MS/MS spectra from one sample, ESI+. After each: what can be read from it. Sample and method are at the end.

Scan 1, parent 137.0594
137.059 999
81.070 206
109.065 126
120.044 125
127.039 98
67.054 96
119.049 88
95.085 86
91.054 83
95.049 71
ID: Ion formula C8H9O2+; adduct and structure open. (p = 1.00). Eluted at 232 s.
Fragment ions: 67.054 C5H7+ (C3H2O2 lost); 81.070 C6H9+ (C2O2 lost); 91.054 C7H7+ (CH2O2 lost); 95.049 C6H7O+ (C2H2O lost); 109.065 C7H9O+ (CO lost); 119.049 C8H7O+ (H2O lost); 137.059 C8H9O2+ (precursor)

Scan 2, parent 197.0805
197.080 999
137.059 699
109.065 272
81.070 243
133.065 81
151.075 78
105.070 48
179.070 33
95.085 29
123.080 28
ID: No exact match. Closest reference: Terrein, CCCC1CC(=O)C(=O)C1=O ([M+H]+ 155.0703), shifted by +42.0106 (+C2H2O). 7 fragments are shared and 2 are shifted. That gives C10H12O4 ([M+H]+). Likely change: an acetyl group added. The formula is firmer than the structure. Eluted at 214 s.
Fragment ions: 81.070 C6H9+; 109.065 C7H9O+ (C3H4O3 lost); 123.080 C8H11O+ (C2H2O3 lost); 133.065 C9H9O+ (CH2O2 + H2O lost); 137.059 C8H9O2+ (C2H4O2 lost); 151.075 C9H11O2+ (CH2O2 lost); 179.070 C10H11O3+ (H2O lost); 197.080 C10H13O4+ (precursor)

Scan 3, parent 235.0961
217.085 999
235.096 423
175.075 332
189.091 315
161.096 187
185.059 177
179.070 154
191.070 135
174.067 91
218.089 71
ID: Ion C13H15O4+, likely [M+H]+ of C13H14O4; structure open. (p = 0.83). Eluted at 211 s.
Fragment ions: 161.096 C11H13O+ (C2H2O3 lost); 175.075 C11H11O2+ (C2H4O2 lost); 179.070 C10H11O3+ (C3H4O lost); 185.059 C12H9O2+ (CH6O2 lost); 189.091 C12H13O2+ (CH2O2 lost); 191.070 C11H11O3+ (C2H4O lost); 217.085 C13H13O3+ (H2O lost); 235.096 C13H15O4+ (precursor)

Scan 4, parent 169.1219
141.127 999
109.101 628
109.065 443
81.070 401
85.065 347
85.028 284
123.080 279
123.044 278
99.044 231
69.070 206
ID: Ion formula C10H17O2+; adduct and structure open. (p = 1.00). Eluted at 212 s.
Fragment ions: 69.070 C5H9+; 81.070 C6H9+ (C4H8O2 lost); 85.028 C4H5O2+ (C6H12 lost); 85.065 C5H9O+ (C5H8O lost); 99.044 C5H7O2+ (C5H10 lost); 109.065 C7H9O+ (C3H8O lost); 109.101 C8H13+ (C2H4O2 lost); 123.080 C8H11O+ (C2H6O lost); 141.127 C9H17O+ (CO lost)

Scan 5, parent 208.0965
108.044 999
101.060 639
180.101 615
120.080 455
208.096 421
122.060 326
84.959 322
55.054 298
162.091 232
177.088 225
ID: Ion formula C11H14NO3+; adduct and structure open. (p = 0.99). Eluted at 225 s.
Chance of each structure: 5-[2-formyl-5-(hydroxymethyl)pyrrol-1-yl]pentanoic acid, O=Cc1ccc(CO)n1CCCCC(=O)O as [M+H-H2O]+ (in silico) 0.06; CC(C)C1C(=O)OCc2ccc(C=O)n21 as [M+H]+ 0.06; CC(CC(=O)O)Cn1c(C=O)ccc1CO as [M+H-H2O]+ (in silico) 0.03; something else 0.85
Fragment ions: 55.054 C4H7+; 101.060 C5H9O2+; 108.044 C6H6NO+; 120.080 C8H10N+ (C3H4O3 lost); 122.060 C7H8NO+ (C4H6O2 lost); 162.091 C10H12NO+ (CH2O2 lost); 180.101 C10H14NO2+ (CO lost); 208.096 C11H14NO3+ (precursor)

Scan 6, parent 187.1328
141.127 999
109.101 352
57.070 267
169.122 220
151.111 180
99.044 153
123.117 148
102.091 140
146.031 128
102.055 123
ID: Ion C10H19O3+, likely [M+H]+ of C10H18O3; structure open. (p = 0.96). Eluted at 238 s.
Fragment ions: 57.070 C4H9+; 99.044 C5H7O2+ (C5H12O lost); 109.101 C8H13+ (C2H6O3 lost); 123.117 C9H15+ (CH2O2 + H2O lost); 141.127 C9H17O+ (CH2O2 lost); 151.111 C10H15O+ (2 H2O lost); 169.122 C10H17O2+ (H2O lost)

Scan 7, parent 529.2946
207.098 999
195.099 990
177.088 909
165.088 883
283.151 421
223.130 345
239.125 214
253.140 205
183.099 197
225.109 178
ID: No confident match or formula. Eluted at 229 s.

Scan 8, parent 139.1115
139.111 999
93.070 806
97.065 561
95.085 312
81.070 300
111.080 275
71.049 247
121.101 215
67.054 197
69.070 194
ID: Ion formula C9H15O+; adduct and structure open. (p = 1.00). Eluted at 209 s.
Fragment ions: 67.054 C5H7+ (C4H8O lost); 69.070 C5H9+ (C4H6O lost); 71.049 C4H7O+ (C5H8 lost); 81.070 C6H9+ (C3H6O lost); 93.070 C7H9+ (C2H6O lost); 95.085 C7H11+ (C2H4O lost); 97.065 C6H9O+ (C3H6 lost); 111.080 C7H11O+ (C2H4 lost); 121.101 C9H13+ (H2O lost); 139.111 C9H15O+ (precursor)

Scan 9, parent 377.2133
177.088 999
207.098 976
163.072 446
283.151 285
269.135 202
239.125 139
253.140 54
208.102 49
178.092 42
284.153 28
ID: C14H28N6O6, [M+H]+, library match (level 2). SMILES COCN(CO)c1nc(N(COC)COC)nc(N(COC)COC)n1. Eluted at 230 s.
Fragment ions: 163.072 C6H7N6+; 177.088 C7H9N6+; 207.098 C8H11N6O+; 283.151 C11H19N6O3+ (C3H10O3 lost)

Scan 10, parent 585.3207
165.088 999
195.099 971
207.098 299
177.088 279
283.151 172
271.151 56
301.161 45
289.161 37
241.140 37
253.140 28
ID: No annotation. Eluted at 235 s.

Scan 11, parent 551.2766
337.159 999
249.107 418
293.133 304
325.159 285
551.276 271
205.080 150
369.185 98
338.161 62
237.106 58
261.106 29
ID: No annotation. Eluted at 229 s.

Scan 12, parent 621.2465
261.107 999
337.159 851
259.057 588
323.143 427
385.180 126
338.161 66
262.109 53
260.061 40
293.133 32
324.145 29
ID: No annotation. Eluted at 204 s.

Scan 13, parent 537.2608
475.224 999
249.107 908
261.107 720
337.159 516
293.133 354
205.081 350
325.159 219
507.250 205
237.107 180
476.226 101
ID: Unknown. Eluted at 210 s.

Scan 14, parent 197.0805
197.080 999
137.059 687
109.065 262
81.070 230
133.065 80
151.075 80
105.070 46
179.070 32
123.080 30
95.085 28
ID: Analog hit: Terrein | CCCC1CC(=O)C(=O)C1=O | [M+H]+ | delta +42.0106 | +C2H2O. 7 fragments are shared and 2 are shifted. So [M+H]+ of C10H12O4. Suggests an acetyl group added. Treat the relationship as a lead only. Eluted at 230 s.
Fragment ions: 81.070 C6H9+; 109.065 C7H9O+ (C3H4O3 lost); 123.080 C8H11O+ (C2H2O3 lost); 133.065 C9H9O+ (CH2O2 + H2O lost); 137.059 C8H9O2+ (C2H4O2 lost); 151.075 C9H11O2+ (CH2O2 lost); 179.070 C10H11O3+ (H2O lost); 197.080 C10H13O4+ (precursor)

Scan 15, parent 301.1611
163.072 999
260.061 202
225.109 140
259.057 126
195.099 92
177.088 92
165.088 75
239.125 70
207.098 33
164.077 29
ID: Ion C11H21N6O4+, likely [M+H]+ of C11H20N6O4; structure open. (p = 0.92). Eluted at 202 s.
Chance of each structure: COCNc1nc(N(CO)COC)nc(N(CO)COC)n1 as [M+H-H2O]+ 0.18; COCNc1nc(NC(C)=O)nc(N(COC)COC)n1 as [M+H]+ 0.07; COCN(CO)c1nc(NCO)nc(N(COC)COC)n1 as [M+H-H2O]+ 0.06; COCNc1nc(N(C)COC)nc(N(C=O)COC)n1 as [M+H]+ 0.04; something else 0.65
Fragment ions: 163.072 C6H7N6+; 165.088 C6H9N6+; 195.099 C7H11N6O+; 225.109 C8H13N6O2+ (C3H8O2 lost); 239.125 C9H15N6O2+ (C2H6O2 lost)

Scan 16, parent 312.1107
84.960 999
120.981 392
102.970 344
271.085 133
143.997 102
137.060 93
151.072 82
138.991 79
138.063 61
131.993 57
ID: Unknown. Eluted at 236 s.

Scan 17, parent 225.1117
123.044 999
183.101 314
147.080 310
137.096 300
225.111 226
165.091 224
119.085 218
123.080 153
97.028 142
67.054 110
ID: Ion C12H17O4+, likely [M+H]+ of C12H16O4; structure open. (p = 0.98). Eluted at 240 s.
Fragment ions: 67.054 C5H7+; 97.028 C5H5O2+; 119.085 C9H11+; 123.044 C7H7O2+; 123.080 C8H11O+; 137.096 C9H13O+ (C3H4O3 lost); 147.080 C10H11O+ (C2H6O3 lost); 165.091 C10H13O2+ (C2H4O2 lost); 183.101 C10H15O3+ (C2H2O lost); 225.111 C12H17O4+ (precursor)

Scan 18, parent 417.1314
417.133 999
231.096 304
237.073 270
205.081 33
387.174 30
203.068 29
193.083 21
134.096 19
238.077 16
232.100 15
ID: No annotation. Eluted at 234 s.

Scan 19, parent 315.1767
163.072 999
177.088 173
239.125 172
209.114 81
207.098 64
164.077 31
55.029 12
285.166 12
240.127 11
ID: Ion formula C12H23N6O4+; adduct and structure open. This ion alone may not settle the call. (p = 0.96). Eluted at 227 s.
Fragment ions: 163.072 C6H7N6+; 209.114 C8H13N6O+; 239.125 C9H15N6O2+ (C3H8O2 lost)

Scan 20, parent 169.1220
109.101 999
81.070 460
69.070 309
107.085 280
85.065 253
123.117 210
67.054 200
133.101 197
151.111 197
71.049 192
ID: Ion formula C10H17O2+; adduct and structure open. May be an in-source fragment. (p = 1.00). Eluted at 236 s.
Fragment ions: 67.054 C5H7+; 69.070 C5H9+; 71.049 C4H7O+ (C6H10O lost); 81.070 C6H9+ (C4H8O2 lost); 85.065 C5H9O+ (C5H8O lost); 107.085 C8H11+ (C2H6O2 lost); 109.101 C8H13+ (C2H4O2 lost); 123.117 C9H15+ (CH2O2 lost); 133.101 C10H13+ (2 H2O lost); 151.111 C10H15O+ (H2O lost)

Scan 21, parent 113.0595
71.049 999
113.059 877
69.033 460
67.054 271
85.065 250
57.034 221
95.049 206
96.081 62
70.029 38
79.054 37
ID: Ion formula C6H9O2+; adduct and structure open. (p = 1.00). Eluted at 235 s.
Fragment ions: 57.034 C3H5O+ (C3H4O lost); 67.054 C5H7+ (CH2O2 lost); 69.033 C4H5O+ (C2H4O lost); 71.049 C4H7O+ (C2H2O lost); 85.065 C5H9O+ (CO lost); 95.049 C6H7O+ (H2O lost); 113.059 C6H9O2+ (precursor)

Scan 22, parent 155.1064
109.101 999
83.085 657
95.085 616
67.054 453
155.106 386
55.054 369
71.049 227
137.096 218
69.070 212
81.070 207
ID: Ion C9H15O2+, likely [M+H]+ of C9H14O2; structure open. (p = 0.80). Eluted at 240 s.
Chance of each structure for C9H14O2 [M+H]+: 5-pent-1-enyloxolan-2-one, CCCC=CC1CCC(=O)O1 0.16; something else 0.84
Fragment ions: 55.054 C4H7+; 67.054 C5H7+ (C4H8O2 lost); 69.070 C5H9+ (C4H6O2 lost); 71.049 C4H7O+ (C5H8O lost); 81.070 C6H9+ (C3H6O2 lost); 83.085 C6H11+ (C3H4O2 lost); 95.085 C7H11+ (C2H4O2 lost); 109.101 C8H13+ (CH2O2 lost); 137.096 C9H13O+ (H2O lost); 155.106 C9H15O2+ (precursor)

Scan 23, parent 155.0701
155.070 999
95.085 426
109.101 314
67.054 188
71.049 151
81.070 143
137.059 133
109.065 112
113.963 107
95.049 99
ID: Ion formula C8H11O3+; adduct and structure open. May be an in-source fragment. (p = 0.99). Eluted at 223 s.
Fragment ions: 67.054 C5H7+ (C3H4O3 lost); 71.049 C4H7O+ (C4H4O2 lost); 81.070 C6H9+ (C2H2O3 lost); 95.049 C6H7O+ (C2H4O2 lost); 109.065 C7H9O+ (CH2O2 lost); 137.059 C8H9O2+ (H2O lost); 155.070 C8H11O3+ (precursor)

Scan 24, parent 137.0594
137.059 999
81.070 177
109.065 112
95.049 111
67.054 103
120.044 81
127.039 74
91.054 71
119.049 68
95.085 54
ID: Ion formula C8H9O2+; adduct and structure open. (p = 1.00). Eluted at 218 s.
Fragment ions: 67.054 C5H7+ (C3H2O2 lost); 81.070 C6H9+ (C2O2 lost); 91.054 C7H7+ (CH2O2 lost); 95.049 C6H7O+ (C2H2O lost); 109.065 C7H9O+ (CO lost); 119.049 C8H7O+ (H2O lost); 137.059 C8H9O2+ (precursor)

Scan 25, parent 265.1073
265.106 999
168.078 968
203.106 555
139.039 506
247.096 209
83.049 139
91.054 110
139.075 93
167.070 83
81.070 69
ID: Ion formula C14H17O5+; adduct and structure open. (p = 1.00). Eluted at 238 s.
Fragment ions: 81.070 C6H9+; 83.049 C5H7O+; 91.054 C7H7+; 139.039 C7H7O3+; 139.075 C8H11O2+; 167.070 C9H11O3+ (C5H6O2 lost); 168.078 C9H12O3+•; 203.106 C13H15O2+ (CH2O3 lost); 247.096 C14H15O4+ (H2O lost); 265.106 C14H17O5+ (precursor)

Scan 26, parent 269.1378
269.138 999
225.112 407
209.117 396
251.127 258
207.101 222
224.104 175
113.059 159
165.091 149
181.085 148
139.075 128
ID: The ion is best explained as C14H21O5+. Eluted at 223 s.
Fragment ions: 113.059 C6H9O2+; 139.075 C8H11O2+; 165.091 C10H13O2+; 181.085 C10H13O3+ (C4H8O2 lost); 207.101 C12H15O3+ (C2H6O2 lost); 209.117 C12H17O3+ (C2H4O2 lost); 224.104 C12H16O4+•; 225.112 C12H17O4+ (C2H4O lost); 251.127 C14H19O4+ (H2O lost); 269.138 C14H21O5+ (precursor)

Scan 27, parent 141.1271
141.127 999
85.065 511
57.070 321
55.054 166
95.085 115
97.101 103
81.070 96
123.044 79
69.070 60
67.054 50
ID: Ion formula C9H17O+; adduct and structure open. (p = 1.00). Eluted at 228 s.
Fragment ions: 55.054 C4H7+ (C5H10O lost); 57.070 C4H9+ (C5H8O lost); 67.054 C5H7+ (C4H10O lost); 69.070 C5H9+ (C4H8O lost); 81.070 C6H9+ (C3H8O lost); 85.065 C5H9O+ (C4H8 lost); 95.085 C7H11+ (C2H6O lost); 97.101 C7H13+ (C2H4O lost); 141.127 C9H17O+ (precursor)

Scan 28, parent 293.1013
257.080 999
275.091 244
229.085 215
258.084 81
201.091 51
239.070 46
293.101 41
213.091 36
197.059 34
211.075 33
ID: Level 2: Altenuene | C15H16O6 | [M+H]+ | COc1cc(O)c2c(c1)C1=CC(O)C(O)CC1(C)OC2=O. Belongs to Organoheterocyclic compounds > Benzopyrans. Eluted at 233 s.
Fragment ions: 197.059 C13H9O2+ (C2H8O4 lost); 201.091 C13H13O2+ (C2H4O4 lost); 211.075 C14H11O2+ (CH6O4 lost); 213.091 C14H13O2+ (CH4O4 lost); 229.085 C14H13O3+ (CH2O2 + H2O lost); 239.070 C15H11O3+ (3 H2O lost); 257.080 C15H13O4+ (2 H2O lost); 275.091 C15H15O5+ (H2O lost); 293.101 C15H17O6+ (precursor)

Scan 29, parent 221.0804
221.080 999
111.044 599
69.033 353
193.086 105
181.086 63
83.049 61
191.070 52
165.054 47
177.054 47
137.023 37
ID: Ion formula C12H13O4+; adduct and structure open. (p = 0.99). Eluted at 203 s.
Fragment ions: 69.033 C4H5O+; 83.049 C5H7O+; 111.044 C6H7O2+; 137.023 C7H5O3+ (C5H8O lost); 165.054 C9H9O3+ (C3H4O lost); 177.054 C10H9O3+ (C2H4O lost); 191.070 C11H11O3+ (CH2O lost); 193.086 C11H13O3+ (CO lost); 221.080 C12H13O4+ (precursor)

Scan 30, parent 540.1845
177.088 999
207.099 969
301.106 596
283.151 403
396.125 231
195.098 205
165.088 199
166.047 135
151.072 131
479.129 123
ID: Unassigned. Eluted at 213 s.

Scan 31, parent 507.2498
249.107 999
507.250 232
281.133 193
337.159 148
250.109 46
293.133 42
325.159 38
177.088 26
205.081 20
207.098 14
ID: Unassigned. Eluted at 208 s.

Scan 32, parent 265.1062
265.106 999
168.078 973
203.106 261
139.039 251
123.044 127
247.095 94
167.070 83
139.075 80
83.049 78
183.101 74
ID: Ion formula C14H17O5+; adduct and structure open. Likely class: Pyrans. (p = 0.99). Eluted at 224 s.
Fragment ions: 83.049 C5H7O+; 123.044 C7H7O2+; 139.039 C7H7O3+; 139.075 C8H11O2+; 167.070 C9H11O3+ (C5H6O2 lost); 168.078 C9H12O3+•; 183.101 C10H15O3+ (C4H2O2 lost); 203.106 C13H15O2+ (CH2O3 lost); 265.106 C14H17O5+ (precursor)

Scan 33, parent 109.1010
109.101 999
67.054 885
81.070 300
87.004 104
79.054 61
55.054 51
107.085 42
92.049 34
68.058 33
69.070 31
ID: Ion formula C8H13+; adduct and structure open. (p = 1.00). Eluted at 239 s.
Fragment ions: 55.054 C4H7+ (C4H6 lost); 67.054 C5H7+ (C3H6 lost); 79.054 C6H7+ (C2H6 lost); 81.070 C6H9+ (C2H4 lost); 109.101 C8H13+ (precursor)

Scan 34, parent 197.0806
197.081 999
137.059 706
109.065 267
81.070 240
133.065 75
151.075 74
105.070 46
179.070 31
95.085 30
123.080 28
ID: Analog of Terrein (CCCC1CC(=O)C(=O)C1=O); mass difference +42.0106, +C2H2O. (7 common, 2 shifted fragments) That gives C10H12O4 ([M+H]+). Probably an acetyl group added; the site is not known. The link is tentative. Eluted at 202 s.
Fragment ions: 81.070 C6H9+; 109.065 C7H9O+ (C3H4O3 lost); 123.080 C8H11O+ (C2H2O3 lost); 133.065 C9H9O+ (CH2O2 + H2O lost); 137.059 C8H9O2+ (C2H4O2 lost); 151.075 C9H11O2+ (CH2O2 lost); 179.070 C10H11O3+ (H2O lost); 197.081 C10H13O4+ (precursor)

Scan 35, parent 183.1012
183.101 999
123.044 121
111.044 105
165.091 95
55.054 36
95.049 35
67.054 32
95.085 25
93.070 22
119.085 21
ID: Ion formula C10H15O3+; adduct and structure open. (p = 1.00). Eluted at 236 s.
Fragment ions: 55.054 C4H7+; 67.054 C5H7+; 93.070 C7H9+ (C3H6O3 lost); 95.049 C6H7O+ (C4H8O2 lost); 95.085 C7H11+ (C3H4O3 lost); 111.044 C6H7O2+ (C4H8O lost); 119.085 C9H11+ (CH2O2 + H2O lost); 123.044 C7H7O2+ (C3H8O lost); 165.091 C10H13O2+ (H2O lost); 183.101 C10H15O3+ (precursor)

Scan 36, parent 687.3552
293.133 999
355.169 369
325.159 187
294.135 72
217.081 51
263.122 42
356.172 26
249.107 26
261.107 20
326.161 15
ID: Unknown. Eluted at 201 s.

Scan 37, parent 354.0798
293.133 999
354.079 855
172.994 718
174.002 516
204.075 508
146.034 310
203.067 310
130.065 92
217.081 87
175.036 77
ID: No confident match or formula. Eluted at 211 s.

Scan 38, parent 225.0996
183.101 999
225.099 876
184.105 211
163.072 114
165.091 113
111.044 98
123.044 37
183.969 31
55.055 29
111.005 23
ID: No annotation. Eluted at 208 s.

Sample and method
Sample origin: Alternaria
Instrument: Q Exactive
Preparation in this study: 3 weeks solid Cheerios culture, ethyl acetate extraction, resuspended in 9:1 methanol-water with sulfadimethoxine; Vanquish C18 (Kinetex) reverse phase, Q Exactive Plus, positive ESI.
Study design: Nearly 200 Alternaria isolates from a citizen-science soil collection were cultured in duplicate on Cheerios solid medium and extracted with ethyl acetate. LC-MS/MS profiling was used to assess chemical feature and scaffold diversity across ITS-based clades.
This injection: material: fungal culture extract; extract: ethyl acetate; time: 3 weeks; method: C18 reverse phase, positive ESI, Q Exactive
Data set: Chemical and Genetic Fungal Diversity
Repository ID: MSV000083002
